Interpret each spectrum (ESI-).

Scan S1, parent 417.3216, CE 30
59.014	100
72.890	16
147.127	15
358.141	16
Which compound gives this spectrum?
Composition C23H45O6-; not identified further. Confidence 0.92. RT 18.3 min.
Peak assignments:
  59.014 C2H3O2-

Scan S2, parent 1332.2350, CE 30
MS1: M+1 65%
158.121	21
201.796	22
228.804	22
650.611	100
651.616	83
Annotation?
No annotation. RT 18.3 min.

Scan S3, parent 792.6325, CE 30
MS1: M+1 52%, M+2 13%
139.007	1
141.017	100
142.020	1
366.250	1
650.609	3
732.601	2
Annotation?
Not annotated. RT 18.3 min.

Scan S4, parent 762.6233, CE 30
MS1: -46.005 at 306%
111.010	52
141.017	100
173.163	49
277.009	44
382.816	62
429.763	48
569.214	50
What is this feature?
Unknown. RT 18.3 min.

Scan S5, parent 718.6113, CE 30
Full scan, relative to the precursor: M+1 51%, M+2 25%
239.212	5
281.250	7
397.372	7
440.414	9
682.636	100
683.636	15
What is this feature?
Lipid Cer 42:0;O4 (C42H85NO5, [M+Cl]-); chains and positions are not fixed. Confidence 0.98. RT 18.4 min.
Peak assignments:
  682.636 C42H84NO5- (loss of HCl)

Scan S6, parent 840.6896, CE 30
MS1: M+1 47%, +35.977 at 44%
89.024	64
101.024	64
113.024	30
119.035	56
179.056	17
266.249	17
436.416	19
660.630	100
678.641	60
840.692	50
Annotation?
Ion C49H94NO9-, likely [M-H]- of C49H95NO9; structure open. Confidence 0.96. RT 18.4 min.
Peak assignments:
  89.024 C3H5O3-
  101.024 C4H5O3-
  113.024 C5H5O3-
  119.035 C4H7O4-
  179.056 C6H11O6-
  266.249 C17H32NO-
  436.416 C28H54NO2-
  660.630 C43H82NO3- (loss of C6H12O6)
  678.641 C43H84NO4- (loss of C6H10O5)
  840.692 C49H94NO9- precursor

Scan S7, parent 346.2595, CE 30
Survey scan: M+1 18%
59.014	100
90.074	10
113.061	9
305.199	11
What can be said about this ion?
Composition C18H36NO5-; not identified further. Confidence 0.96. RT 18.5 min.
Peak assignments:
  59.014 C2H3O2-
  113.061 C6H9O2-

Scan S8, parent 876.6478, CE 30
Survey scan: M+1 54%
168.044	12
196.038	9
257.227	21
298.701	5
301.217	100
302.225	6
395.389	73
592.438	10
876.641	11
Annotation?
[M-H]- of PE 20:5_26:0, C51H92NO8P (rule-based lipid annotation). Double-bond positions are not determined. RT 18.6 min.
Peak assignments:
  168.044 C4H11NO4P-
  196.038 C5H11NO5P-
  257.227 C19H29-
  301.217 C20H29O2-
  395.389 C26H51O2-
  876.641 C51H91NO8P- precursor

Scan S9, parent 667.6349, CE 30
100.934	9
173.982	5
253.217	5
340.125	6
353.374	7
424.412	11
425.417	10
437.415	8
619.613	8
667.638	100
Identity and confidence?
Unknown. RT 18.6 min.

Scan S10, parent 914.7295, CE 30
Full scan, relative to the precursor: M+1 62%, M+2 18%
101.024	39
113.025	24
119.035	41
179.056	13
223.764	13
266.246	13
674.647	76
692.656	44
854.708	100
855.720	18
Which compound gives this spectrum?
Ion C52H100NO11-, likely [M+CH3COO]- of C50H97NO9; structure open. Class: Sphingolipids. Confidence 0.98. RT 18.6 min.
Peak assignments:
  101.024 C4H5O3-
  113.025 C5H5O3-
  119.035 C4H7O4-
  179.056 C6H11O6-
  674.647 C44H84NO3-
  692.656 C44H86NO4-
  854.708 C50H96NO9- (loss of C2H4O2)

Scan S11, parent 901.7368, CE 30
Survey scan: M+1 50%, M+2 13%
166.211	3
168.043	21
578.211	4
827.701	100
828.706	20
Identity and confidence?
Lipid SM 44:1;O2 (C49H99N2O6P, [M+CH3COO]-); chains and positions are not fixed. Confidence 0.98. RT 18.7 min.
Peak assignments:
  168.043 C4H11NO4P-
  827.701 C48H96N2O6P- (loss of C3H6O2)

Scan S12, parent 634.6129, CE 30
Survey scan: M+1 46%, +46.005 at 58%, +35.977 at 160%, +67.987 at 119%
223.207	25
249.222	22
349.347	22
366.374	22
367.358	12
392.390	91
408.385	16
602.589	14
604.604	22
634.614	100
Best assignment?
Composition C41H80NO3-; not identified further. Class: Sphingolipids. Confidence 0.99. RT 18.7 min.
Peak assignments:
  223.207 C15H27O-
  249.222 C17H29O-
  349.347 C24H45O-
  366.374 C24H48NO-
  367.358 C24H47O2-
  392.390 C26H50NO-
  408.385 C26H50NO2-
  602.589 C40H76NO2- (loss of CH4O)
  604.604 C40H78NO2- (loss of CH2O)
  634.614 C41H80NO3- precursor

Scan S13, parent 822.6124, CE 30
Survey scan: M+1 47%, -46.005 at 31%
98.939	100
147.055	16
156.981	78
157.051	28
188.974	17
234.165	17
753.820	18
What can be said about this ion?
No annotation. RT 18.8 min.

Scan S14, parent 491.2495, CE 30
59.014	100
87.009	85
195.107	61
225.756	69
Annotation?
Composition C23H39O11-; not identified further. Another ion of the same compound would help confirm this. Confidence 0.91. RT 18.8 min.
Peak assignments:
  59.014 C2H3O2-
  87.009 C3H3O3-

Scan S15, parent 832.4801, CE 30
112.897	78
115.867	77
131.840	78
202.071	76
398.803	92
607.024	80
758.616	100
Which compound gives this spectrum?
No annotation. RT 18.8 min.

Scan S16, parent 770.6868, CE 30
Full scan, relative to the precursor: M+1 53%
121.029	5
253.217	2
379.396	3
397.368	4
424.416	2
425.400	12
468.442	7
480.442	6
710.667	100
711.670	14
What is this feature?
Ion C46H92NO7-, likely [M+CH3COO]- of C44H89NO5; structure open. Class: Sphingolipids. Confidence 0.97. RT 19.0 min.
Peak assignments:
  121.029 C7H5O2-
  425.400 C27H53O3-
  468.442 C29H58NO3-
  480.442 C30H58NO3-
  710.667 C44H88NO5- (loss of C2H4O2)

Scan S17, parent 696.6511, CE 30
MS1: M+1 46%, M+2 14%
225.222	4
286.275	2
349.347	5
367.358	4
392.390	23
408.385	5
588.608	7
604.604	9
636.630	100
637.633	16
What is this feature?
Lipid Cer 41:0;O2 (C41H83NO3, [M+CH3COO]-); chains and positions are not fixed. Confidence 0.97. RT 19.0 min.
Peak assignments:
  225.222 C15H29O-
  349.347 C24H45O-
  367.358 C24H47O2-
  392.390 C26H50NO-
  408.385 C26H50NO2-
  588.608 C40H78NO- (loss of C3H8O4)
  604.604 C40H78NO2- (loss of C3H8O3)
  636.630 C41H82NO3- (loss of C2H4O2)

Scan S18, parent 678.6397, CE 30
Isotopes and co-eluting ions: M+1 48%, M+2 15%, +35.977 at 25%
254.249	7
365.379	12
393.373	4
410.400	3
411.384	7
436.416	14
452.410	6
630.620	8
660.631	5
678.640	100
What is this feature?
Composition C43H84NO4-; not identified further. Class: Sphingolipids. Confidence 1.00. RT 19.2 min.
Peak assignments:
  254.249 C16H32NO-
  365.379 C25H49O-
  393.373 C26H49O2-
  410.400 C26H52NO2-
  411.384 C26H51O3-
  436.416 C28H54NO2-
  452.410 C28H54NO3-
  630.620 C42H80NO2- (loss of CH4O2)
  660.631 C43H82NO3- (loss of H2O)
  678.640 C43H84NO4- precursor

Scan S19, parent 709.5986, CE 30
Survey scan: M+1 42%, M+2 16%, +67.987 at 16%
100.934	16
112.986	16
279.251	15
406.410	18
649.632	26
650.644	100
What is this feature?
Not annotated. RT 19.3 min.

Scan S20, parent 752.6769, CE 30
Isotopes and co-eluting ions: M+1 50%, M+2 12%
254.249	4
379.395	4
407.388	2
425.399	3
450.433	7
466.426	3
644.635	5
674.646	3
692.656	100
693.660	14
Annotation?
Ion C46H90NO6-, likely [M+CH3COO]- of C44H87NO4; structure open. Class: Sphingolipids. Confidence 0.99. RT 19.3 min.
Peak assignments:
  379.395 C26H51O-
  450.433 C29H56NO2-
  644.635 C43H82NO2- (loss of C3H8O4)
  692.656 C44H86NO4- (loss of C2H4O2)

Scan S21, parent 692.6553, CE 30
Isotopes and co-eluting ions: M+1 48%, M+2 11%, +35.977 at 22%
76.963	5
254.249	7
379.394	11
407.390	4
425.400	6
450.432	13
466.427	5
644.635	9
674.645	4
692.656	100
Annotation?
Composition C44H86NO4-; not identified further. Class: Sphingolipids. Confidence 1.00. Co-elutes with S20, which gives this ion as a fragment: possibly formed in the source. RT 19.4 min.
Peak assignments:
  254.249 C16H32NO-
  379.394 C26H51O-
  407.390 C27H51O2-
  425.400 C27H53O3-
  450.432 C29H56NO2-
  466.427 C29H56NO3-
  644.635 C43H82NO2- (loss of CH4O2)
  674.645 C44H84NO3- (loss of H2O)
  692.656 C44H86NO4- precursor

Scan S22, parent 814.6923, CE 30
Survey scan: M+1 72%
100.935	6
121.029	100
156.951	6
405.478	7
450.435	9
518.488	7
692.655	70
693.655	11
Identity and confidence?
No annotation. RT 19.4 min.

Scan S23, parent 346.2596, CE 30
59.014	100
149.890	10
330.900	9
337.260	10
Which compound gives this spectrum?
Composition C18H36NO5-; not identified further. Confidence 0.97. RT 19.6 min.
Peak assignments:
  59.014 C2H3O2-

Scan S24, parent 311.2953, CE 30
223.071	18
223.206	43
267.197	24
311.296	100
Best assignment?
Composition C20H39O2-; not identified further. Class: Prenol lipids. Confidence 0.98. RT 19.7 min.
Peak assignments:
  223.206 C15H27O- (loss of C5H12O)
  311.296 C20H39O2- precursor

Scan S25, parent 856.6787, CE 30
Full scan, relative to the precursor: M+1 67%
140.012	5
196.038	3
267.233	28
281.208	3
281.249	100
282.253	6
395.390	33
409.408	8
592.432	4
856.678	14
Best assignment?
phosphatidylethanolamine; PE 18:1_26:0; C49H96NO8P; [M-H]-. Chain lengths come from the fragments; sn-positions and double-bond positions are open. RT 19.7 min.
Peak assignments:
  140.012 C2H7NO4P-
  267.233 C17H31O2-
  281.249 C18H33O2-
  395.390 C26H51O2-
  856.678 C49H95NO8P- precursor

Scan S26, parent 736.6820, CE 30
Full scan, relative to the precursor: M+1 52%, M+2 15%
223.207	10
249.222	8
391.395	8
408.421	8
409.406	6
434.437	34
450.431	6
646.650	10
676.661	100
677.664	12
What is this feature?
Ion C46H90NO5-, likely [M+CH3COO]- of C44H87NO3; structure open. Class: Sphingolipids. Confidence 0.99. RT 19.7 min.
Peak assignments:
  223.207 C15H27O-
  249.222 C17H29O-
  391.395 C27H51O-
  408.421 C27H54NO-
  434.437 C29H56NO-
  450.431 C29H56NO2-
  646.650 C43H84NO2- (loss of C3H6O3)
  676.661 C44H86NO3- (loss of C2H4O2)

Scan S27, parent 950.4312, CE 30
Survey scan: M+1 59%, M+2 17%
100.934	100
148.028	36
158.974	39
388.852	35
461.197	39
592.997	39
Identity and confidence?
Unknown. RT 19.9 min.

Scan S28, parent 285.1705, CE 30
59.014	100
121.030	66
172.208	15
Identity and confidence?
Composition C15H25O5-; not identified further. Confidence 0.93. RT 19.9 min.
Peak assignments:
  59.014 C2H3O2-
  121.030 C7H5O2- (loss of C8H20O3)

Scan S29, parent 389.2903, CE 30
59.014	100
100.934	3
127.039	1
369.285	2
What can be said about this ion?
Composition C21H41O6-; not identified further. Confidence 0.95. RT 20.0 min.
Peak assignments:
  59.014 C2H3O2-

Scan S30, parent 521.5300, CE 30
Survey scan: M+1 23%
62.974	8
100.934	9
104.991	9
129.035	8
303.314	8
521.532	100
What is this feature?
No confident match or formula. RT 20.1 min.

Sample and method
Acquired on: Thermo Orbitrap ID-X Tribrid
Preparation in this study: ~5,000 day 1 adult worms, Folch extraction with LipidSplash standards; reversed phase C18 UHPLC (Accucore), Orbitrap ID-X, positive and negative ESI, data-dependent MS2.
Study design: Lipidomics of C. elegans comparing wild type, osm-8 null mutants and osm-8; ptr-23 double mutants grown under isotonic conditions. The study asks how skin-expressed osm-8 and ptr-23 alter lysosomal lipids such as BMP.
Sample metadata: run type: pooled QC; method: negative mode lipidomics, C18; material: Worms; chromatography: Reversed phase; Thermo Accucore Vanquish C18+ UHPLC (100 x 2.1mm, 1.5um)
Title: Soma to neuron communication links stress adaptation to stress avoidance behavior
